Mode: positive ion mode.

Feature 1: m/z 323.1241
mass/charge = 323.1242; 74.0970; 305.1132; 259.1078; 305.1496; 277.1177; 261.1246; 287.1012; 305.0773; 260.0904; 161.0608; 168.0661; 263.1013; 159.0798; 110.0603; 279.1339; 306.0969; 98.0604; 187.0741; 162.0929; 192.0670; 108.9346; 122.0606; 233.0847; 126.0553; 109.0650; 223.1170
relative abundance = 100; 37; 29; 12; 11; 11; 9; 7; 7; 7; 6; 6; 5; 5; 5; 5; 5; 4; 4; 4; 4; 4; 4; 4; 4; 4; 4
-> The ion is C15H19N2O6+. Retention 59 s.
Peak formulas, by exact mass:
  74.0970: C4H12N+
  98.0604: C5H8NO+
  109.0650: C7H9O+
  110.0603: C6H8NO+
  122.0606: C7H8NO+
  126.0553: C6H8NO2+
  161.0608: C10H9O2+
  168.0661: C8H10NO3+
  192.0670: C10H10NO3+
  259.1078: C14H15N2O3+
  261.1246: C14H17N2O3+
  279.1339: C14H19N2O4+
  305.1132: C15H17N2O5+
  323.1242: C15H19N2O6+ precursor

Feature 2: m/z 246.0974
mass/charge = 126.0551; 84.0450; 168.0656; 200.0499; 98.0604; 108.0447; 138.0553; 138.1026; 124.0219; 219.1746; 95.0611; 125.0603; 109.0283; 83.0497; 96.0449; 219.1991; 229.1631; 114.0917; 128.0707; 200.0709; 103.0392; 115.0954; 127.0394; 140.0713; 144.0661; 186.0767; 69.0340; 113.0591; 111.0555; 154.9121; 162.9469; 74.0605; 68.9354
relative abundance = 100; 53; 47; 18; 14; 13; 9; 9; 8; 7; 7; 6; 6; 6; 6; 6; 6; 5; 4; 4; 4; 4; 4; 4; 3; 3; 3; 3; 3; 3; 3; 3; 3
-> The ion is C10H16NO6+. Likely class: Organooxygen compounds. Retention 79 s.
Peak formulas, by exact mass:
  83.0497: C5H7O+
  84.0450: C4H6NO+
  96.0449: C5H6NO+
  98.0604: C5H8NO+
  103.0392: C4H7O3+
  108.0447: C6H6NO+
  109.0283: C6H5O2+
  114.0917: C6H12NO+
  125.0603: C7H9O2+
  126.0551: C6H8NO2+
  128.0707: C6H10NO2+
  138.0553: C7H8NO2+
  168.0656: C8H10NO3+

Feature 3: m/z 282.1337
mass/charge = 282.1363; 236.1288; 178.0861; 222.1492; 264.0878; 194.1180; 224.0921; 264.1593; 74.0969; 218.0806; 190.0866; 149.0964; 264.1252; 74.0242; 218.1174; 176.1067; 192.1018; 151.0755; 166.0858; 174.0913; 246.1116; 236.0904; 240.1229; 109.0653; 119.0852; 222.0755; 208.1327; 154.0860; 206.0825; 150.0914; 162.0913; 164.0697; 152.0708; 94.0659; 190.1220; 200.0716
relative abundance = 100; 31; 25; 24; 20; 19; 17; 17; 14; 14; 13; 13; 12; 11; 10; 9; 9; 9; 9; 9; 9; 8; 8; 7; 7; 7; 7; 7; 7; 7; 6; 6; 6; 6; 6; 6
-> Likely formula C14H19NO5 ([M+H]+, ion C14H20NO5+). Retention 90 s.
Peak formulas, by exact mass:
  74.0242: C2H4NO2+
  74.0969: C4H12N+
  94.0659: C6H8N+
  109.0653: C7H9O+
  119.0852: C9H11+
  149.0964: C10H13O+
  150.0914: C9H12NO+
  151.0755: C9H11O2+
  152.0708: C8H10NO2+
  154.0860: C8H12NO2+
  162.0913: C10H12NO+
  166.0858: C9H12NO2+
  174.0913: C11H12NO+
  176.1067: C11H14NO+
  178.0861: C10H12NO2+
  190.0866: C11H12NO2+
  192.1018: C11H14NO2+
  194.1180: C11H16NO2+
  200.0716: C12H10NO2+
  206.0825: C11H12NO3+
  218.1174: C13H16NO2+
  224.0921: C11H14NO4+
  236.1288: C13H18NO3+
  240.1229: C12H18NO4+
  282.1363: C14H20NO5+ precursor
Structure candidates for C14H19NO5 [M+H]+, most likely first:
  CC(=O)CC(C)NC(Cc1ccc(O)c(O)c1)C(=O)O, p=0.45
  Sanfetrinem, COC1CCCC2C1=C(C(=O)O)N1C(=O)C(C(C)O)C21, p=0.06
  other, p=0.49

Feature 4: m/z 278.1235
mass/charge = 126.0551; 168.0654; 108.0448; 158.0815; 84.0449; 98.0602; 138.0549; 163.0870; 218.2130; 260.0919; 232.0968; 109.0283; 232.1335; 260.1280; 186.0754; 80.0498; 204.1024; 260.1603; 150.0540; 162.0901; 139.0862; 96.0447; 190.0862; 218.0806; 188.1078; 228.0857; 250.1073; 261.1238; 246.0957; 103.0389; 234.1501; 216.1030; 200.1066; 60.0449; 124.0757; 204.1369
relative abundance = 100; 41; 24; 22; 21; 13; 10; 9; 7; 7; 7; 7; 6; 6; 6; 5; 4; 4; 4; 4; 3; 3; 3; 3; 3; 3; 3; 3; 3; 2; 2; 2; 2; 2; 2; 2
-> Likely formula C11H19NO7 ([M+H]+, ion C11H20NO7+). Likely class: Organooxygen compounds. Retention 107 s.
Peak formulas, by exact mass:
  80.0498: C5H6N+
  84.0449: C4H6NO+
  98.0602: C5H8NO+
  108.0448: C6H6NO+
  109.0283: C6H5O2+
  126.0551: C6H8NO2+
  138.0549: C7H8NO2+
  158.0815: C7H12NO3+
  168.0654: C8H10NO3+
Structure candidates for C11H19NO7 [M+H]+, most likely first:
  COC1OC(COC(C)=O)C(O)C(O)C1NC(C)=O (in silico), p=0.13
  other, p=0.87

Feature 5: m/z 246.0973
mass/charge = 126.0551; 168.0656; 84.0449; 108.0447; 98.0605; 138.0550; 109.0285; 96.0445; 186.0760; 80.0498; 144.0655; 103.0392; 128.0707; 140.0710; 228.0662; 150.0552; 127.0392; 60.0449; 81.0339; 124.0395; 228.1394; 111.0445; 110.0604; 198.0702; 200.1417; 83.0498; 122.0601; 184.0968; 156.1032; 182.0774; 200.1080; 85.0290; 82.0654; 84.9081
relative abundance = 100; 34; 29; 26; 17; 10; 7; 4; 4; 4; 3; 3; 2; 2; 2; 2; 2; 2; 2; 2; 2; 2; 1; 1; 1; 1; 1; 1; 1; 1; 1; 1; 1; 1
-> The ion is C10H16NO6+. Likely class: Organooxygen compounds. Retention 108 s.
Peak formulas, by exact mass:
  84.0449: C4H6NO+
  98.0605: C5H8NO+
  108.0447: C6H6NO+
  109.0285: C6H5O2+
  126.0551: C6H8NO2+
  138.0550: C7H8NO2+
  168.0656: C8H10NO3+

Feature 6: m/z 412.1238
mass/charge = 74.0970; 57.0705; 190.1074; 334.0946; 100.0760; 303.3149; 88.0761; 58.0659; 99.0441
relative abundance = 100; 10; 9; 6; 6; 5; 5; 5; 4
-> The ion is best explained as C18H22NO10+. Retention 111 s.
Peak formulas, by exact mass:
  57.0705: C4H9+
  99.0441: C5H7O2+
  190.1074: C8H16NO4+

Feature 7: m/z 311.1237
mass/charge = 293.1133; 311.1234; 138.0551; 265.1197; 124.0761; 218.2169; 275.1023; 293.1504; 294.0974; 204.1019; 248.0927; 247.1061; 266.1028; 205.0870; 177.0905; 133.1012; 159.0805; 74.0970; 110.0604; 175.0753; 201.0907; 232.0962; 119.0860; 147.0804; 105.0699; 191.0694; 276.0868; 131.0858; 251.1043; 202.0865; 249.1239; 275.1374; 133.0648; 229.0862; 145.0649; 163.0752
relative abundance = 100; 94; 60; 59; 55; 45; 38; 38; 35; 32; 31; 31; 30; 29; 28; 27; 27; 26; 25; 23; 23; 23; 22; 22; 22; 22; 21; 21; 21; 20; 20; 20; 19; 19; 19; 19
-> Best ion formula, uncertain: C14H19N2O6+. Retention 121 s.
Peak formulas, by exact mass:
  74.0970: C4H12N+
  105.0699: C8H9+
  110.0604: C6H8NO+
  119.0860: C9H11+
  124.0761: C7H10NO+
  131.0858: C10H11+
  133.0648: C9H9O+
  133.1012: C10H13+
  138.0551: C7H8NO2+
  145.0649: C10H9O+
  147.0804: C10H11O+
  159.0805: C11H11O+
  163.0752: C10H11O2+
  175.0753: C11H11O2+
  201.0907: C13H13O2+
  202.0865: C12H12NO2+
  204.1019: C12H14NO2+
  205.0870: C12H13O3+
  248.0927: C13H14NO4+
  249.1239: C13H17N2O3+
  251.1043: C12H15N2O4+
  265.1197: C13H17N2O4+
  266.1028: C13H16NO5+
  276.0868: C14H14NO5+
  293.1133: C14H17N2O5+
  294.0974: C14H16NO6+
  311.1234: C14H19N2O6+ precursor

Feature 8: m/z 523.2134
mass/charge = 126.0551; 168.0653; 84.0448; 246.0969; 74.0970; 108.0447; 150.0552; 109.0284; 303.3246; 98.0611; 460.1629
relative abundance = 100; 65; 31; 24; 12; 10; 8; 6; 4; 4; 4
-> The ion is C21H35N2O13+. Likely class: Organooxygen compounds. Retention 151 s.
Peak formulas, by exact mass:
  74.0970: C4H12N+
  84.0448: C4H6NO+
  98.0611: C5H8NO+
  108.0447: C6H6NO+
  109.0284: C6H5O2+
  126.0551: C6H8NO2+
  150.0552: C8H8NO2+
  168.0653: C8H10NO3+

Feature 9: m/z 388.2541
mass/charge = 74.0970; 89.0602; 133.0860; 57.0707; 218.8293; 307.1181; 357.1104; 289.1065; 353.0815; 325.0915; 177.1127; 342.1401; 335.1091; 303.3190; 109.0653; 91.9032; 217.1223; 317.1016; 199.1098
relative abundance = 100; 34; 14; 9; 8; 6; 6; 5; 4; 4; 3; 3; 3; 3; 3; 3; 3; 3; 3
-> The ion is C16H38NO9+. Likely class: Organooxygen compounds. Retention 172 s.
Peak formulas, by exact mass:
  57.0707: C4H9+
  89.0602: C4H9O2+
  133.0860: C6H13O3+

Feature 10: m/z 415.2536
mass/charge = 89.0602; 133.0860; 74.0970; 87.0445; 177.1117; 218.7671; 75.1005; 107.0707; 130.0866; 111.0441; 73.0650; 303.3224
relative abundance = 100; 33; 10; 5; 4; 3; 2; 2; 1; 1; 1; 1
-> [M+H]+ of C18H38O10: Nonaethylene glycol, OCCOCCOCCOCCOCCOCCOCCOCCOCCO. Likely class: Organooxygen compounds. Retention 185 s.
Peak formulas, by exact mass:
  87.0445: C4H7O2+
  89.0602: C4H9O2+ (*CCOCCO)
  133.0860: C6H13O3+ (*CCOCCOCCO)
  177.1117: C8H17O4+ (*CCOCCOCCOCCO)
Structure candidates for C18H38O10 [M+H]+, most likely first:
  Nonaethylene glycol, OCCOCCOCCOCCOCCOCCOCCOCCOCCO, p=0.91
  other, p=0.09

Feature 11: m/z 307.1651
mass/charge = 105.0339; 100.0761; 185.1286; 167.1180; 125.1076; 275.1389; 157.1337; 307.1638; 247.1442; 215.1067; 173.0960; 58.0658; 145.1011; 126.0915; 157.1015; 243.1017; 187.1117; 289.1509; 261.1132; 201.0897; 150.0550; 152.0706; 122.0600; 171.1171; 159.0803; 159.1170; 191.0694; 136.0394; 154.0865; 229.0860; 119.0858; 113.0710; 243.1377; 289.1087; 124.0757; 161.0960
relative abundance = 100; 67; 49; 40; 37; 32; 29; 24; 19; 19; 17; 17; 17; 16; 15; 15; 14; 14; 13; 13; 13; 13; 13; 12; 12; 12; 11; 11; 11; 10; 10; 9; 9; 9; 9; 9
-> Likely formula C16H22N2O4 ([M+H]+, ion C16H23N2O4+). Retention 234 s.
Peak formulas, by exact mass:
  58.0658: C3H8N+
  100.0761: C5H10NO+
  105.0339: C7H5O+
  113.0710: C5H9N2O+
  119.0858: C9H11+
  122.0600: C7H8NO+
  124.0757: C7H10NO+
  125.1076: C7H13N2+
  126.0915: C7H12NO+
  136.0394: C7H6NO2+
  145.1011: C11H13+
  150.0550: C8H8NO2+
  152.0706: C8H10NO2+
  154.0865: C8H12NO2+
  157.1015: C12H13+
  157.1337: C8H17N2O+
  159.0803: C11H11O+
  159.1170: C12H15+
  161.0960: C11H13O+
  167.1180: C9H15N2O+
  171.1171: C13H15+
  173.0960: C12H13O+
  185.1286: C9H17N2O2+
  187.1117: C13H15O+
  215.1067: C14H15O2+
  229.0860: C14H13O3+
  243.1017: C15H15O3+
  247.1442: C14H19N2O2+
  261.1132: C15H17O4+
  275.1389: C15H19N2O3+
  307.1638: C16H23N2O4+ precursor

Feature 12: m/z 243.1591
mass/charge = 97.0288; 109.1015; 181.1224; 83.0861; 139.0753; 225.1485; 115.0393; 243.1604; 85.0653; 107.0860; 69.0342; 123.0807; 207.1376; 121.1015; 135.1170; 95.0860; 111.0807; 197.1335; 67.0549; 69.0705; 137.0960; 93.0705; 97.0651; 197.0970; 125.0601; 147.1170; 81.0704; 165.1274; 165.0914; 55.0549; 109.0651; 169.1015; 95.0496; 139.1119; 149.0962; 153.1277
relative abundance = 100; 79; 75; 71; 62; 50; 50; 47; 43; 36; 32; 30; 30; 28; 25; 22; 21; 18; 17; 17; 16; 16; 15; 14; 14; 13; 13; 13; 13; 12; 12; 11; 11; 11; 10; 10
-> Likely formula C13H22O4 ([M+H]+, ion C13H23O4+). Retention 249 s.
Peak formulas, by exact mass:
  55.0549: C4H7+
  67.0549: C5H7+
  69.0342: C4H5O+
  69.0705: C5H9+
  81.0704: C6H9+
  83.0861: C6H11+
  85.0653: C5H9O+
  93.0705: C7H9+
  95.0496: C6H7O+
  95.0860: C7H11+
  97.0288: C5H5O2+
  97.0651: C6H9O+
  107.0860: C8H11+
  109.0651: C7H9O+
  109.1015: C8H13+
  111.0807: C7H11O+
  115.0393: C5H7O3+
  121.1015: C9H13+
  123.0807: C8H11O+
  125.0601: C7H9O2+
  135.1170: C10H15+
  137.0960: C9H13O+
  139.0753: C8H11O2+
  139.1119: C9H15O+
  147.1170: C11H15+
  149.0962: C10H13O+
  153.1277: C10H17O+
  165.0914: C10H13O2+
  165.1274: C11H17O+
  181.1224: C11H17O2+
  207.1376: C13H19O2+
  225.1485: C13H21O3+
  243.1604: C13H23O4+ precursor

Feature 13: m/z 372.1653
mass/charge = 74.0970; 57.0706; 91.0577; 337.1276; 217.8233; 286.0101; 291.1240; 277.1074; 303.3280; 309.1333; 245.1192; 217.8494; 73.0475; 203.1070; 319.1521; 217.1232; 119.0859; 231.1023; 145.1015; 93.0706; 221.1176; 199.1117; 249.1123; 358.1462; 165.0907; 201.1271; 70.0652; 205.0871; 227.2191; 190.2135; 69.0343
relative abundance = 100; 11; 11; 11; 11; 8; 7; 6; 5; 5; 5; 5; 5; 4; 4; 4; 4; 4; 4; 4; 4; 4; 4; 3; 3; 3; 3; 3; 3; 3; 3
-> The ion is C17H26NO8+. Retention 250 s.
Peak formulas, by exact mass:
  57.0706: C4H9+
  203.1070: C13H15O2+
  217.1232: C14H17O2+
  277.1074: C15H17O5+
  291.1240: C16H19O5+
  309.1333: C16H21O6+

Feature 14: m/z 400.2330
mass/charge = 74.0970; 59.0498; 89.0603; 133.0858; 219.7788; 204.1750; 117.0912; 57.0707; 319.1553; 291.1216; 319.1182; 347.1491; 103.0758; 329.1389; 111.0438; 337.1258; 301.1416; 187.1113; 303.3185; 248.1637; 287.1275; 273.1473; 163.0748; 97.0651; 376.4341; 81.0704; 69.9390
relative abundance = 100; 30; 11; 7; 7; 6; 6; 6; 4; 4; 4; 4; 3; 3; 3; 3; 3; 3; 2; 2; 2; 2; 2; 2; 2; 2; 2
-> The ion is C20H34NO7+. Another ion of the same compound would help confirm this. Retention 271 s.
Peak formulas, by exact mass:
  57.0707: C4H9+
  59.0498: C3H7O+
  74.0970: C4H12N+
  89.0603: C4H9O2+
  117.0912: C6H13O2+
  133.0858: C6H13O3+
  204.1750: C14H22N+
  319.1553: C18H23O5+

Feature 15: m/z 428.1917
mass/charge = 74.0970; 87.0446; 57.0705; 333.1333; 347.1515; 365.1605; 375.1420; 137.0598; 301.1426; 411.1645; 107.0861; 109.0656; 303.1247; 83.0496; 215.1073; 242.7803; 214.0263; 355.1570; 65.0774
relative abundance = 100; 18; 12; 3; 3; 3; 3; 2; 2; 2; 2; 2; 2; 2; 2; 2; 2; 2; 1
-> The ion is C20H30NO9+. Another ion of the same compound would help confirm this. Retention 284 s.
Peak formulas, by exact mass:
  57.0705: C4H9+
  87.0446: C4H7O2+

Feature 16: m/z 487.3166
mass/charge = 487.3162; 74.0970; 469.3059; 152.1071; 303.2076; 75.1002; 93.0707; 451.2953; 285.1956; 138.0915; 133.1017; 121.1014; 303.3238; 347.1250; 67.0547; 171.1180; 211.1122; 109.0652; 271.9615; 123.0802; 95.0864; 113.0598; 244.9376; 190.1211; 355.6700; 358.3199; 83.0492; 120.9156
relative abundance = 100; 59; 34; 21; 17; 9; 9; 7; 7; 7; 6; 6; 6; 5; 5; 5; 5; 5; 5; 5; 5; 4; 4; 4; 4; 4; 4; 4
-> The ion is C28H43N2O5+. Retention 306 s.
Peak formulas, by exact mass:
  67.0547: C5H7+
  74.0970: C4H12N+
  83.0492: C5H7O+
  93.0707: C7H9+
  95.0864: C7H11+
  109.0652: C7H9O+
  113.0598: C6H9O2+
  121.1014: C9H13+
  123.0802: C8H11O+
  133.1017: C10H13+
  138.0915: C8H12NO+
  152.1071: C9H14NO+
  171.1180: C13H15+
  211.1122: C15H15O+
  303.2076: C18H27N2O2+
  487.3162: C28H43N2O5+ precursor

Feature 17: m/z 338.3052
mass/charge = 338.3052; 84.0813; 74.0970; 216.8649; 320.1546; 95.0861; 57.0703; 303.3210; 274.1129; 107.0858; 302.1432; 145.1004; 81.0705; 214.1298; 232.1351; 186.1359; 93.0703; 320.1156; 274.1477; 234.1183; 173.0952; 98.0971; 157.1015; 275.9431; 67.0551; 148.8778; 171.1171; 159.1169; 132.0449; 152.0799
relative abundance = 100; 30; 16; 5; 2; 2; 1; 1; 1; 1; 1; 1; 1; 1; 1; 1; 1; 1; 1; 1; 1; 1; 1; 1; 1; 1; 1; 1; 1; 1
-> The ion is C21H40NO2+. Retention 316 s.
Peak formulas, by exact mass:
  57.0703: C4H9+
  74.0970: C4H12N+
  84.0813: C5H10N+
  95.0861: C7H11+
  107.0858: C8H11+
  338.3052: C21H40NO2+ precursor

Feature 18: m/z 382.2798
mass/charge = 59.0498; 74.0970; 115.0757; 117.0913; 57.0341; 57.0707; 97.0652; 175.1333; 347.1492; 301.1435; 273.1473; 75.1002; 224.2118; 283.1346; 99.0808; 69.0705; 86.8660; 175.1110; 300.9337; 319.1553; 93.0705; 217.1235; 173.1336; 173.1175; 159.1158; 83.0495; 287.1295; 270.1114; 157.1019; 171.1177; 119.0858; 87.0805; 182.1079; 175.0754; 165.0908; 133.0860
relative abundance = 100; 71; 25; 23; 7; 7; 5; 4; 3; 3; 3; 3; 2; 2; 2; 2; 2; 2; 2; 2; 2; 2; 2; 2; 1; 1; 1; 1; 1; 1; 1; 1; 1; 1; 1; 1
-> The ion is C18H40NO7+. Likely class: Organooxygen compounds. Retention 335 s.
Peak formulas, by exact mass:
  57.0341: C3H5O+
  57.0707: C4H9+
  59.0498: C3H7O+
  97.0652: C6H9O+
  115.0757: C6H11O2+
  117.0913: C6H13O2+

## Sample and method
Source given for the study: environmental samples
Acquired on: Q Exactive HF
Preparation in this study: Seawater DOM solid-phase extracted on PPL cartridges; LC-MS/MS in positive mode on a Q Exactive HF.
Run details: method: LC-MS/MS positive mode, Q Exactive HF; material: seawater dissolved organic matter; setting: ocean cast 43; extract: PPL solid-phase extraction
Project: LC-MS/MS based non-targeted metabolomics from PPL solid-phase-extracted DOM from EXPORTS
